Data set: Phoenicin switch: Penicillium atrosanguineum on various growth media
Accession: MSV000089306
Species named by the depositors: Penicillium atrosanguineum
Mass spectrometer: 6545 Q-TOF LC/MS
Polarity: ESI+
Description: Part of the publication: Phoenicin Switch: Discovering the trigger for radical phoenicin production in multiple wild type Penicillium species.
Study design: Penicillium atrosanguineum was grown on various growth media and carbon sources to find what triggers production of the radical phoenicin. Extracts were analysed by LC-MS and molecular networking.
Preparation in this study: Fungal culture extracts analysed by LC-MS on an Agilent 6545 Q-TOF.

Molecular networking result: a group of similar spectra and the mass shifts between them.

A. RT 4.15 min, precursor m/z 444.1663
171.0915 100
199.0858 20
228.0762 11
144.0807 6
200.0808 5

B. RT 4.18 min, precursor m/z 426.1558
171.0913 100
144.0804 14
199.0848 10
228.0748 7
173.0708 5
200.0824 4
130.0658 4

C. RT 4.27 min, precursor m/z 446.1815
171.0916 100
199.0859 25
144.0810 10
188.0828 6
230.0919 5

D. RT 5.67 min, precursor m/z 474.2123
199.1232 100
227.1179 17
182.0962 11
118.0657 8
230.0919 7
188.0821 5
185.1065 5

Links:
C vs A: delta m/z 2.0152, +H2
C vs B: delta m/z 20.0257, +H4O
D vs C: delta m/z 28.0308, +C2H4

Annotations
C: Putatively Fumiquinazoline a (C24H23N5O4, [M+H]+): c1cccc2nc3n(c(=O)c12)C(CC1(O)c2ccccc2N2C(=O)C(C)NC21)C(=O)NC3C
A: The ion is C24H22N5O4+.
B: The ion is C24H20N5O3+.
D: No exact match. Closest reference: Fumiquinazoline a, CC1NC2N(C1=O)c1ccccc1C2(O)CC1C(=O)NC(C)c2nc3ccccc3c(=O)n21 ([M+H]+ 446.1823), shifted by +28.0313 (+C2H4). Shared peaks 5, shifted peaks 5. Ion C26H28N5O4+, neutral C26H27N5O4. Treat the relationship as a lead only.
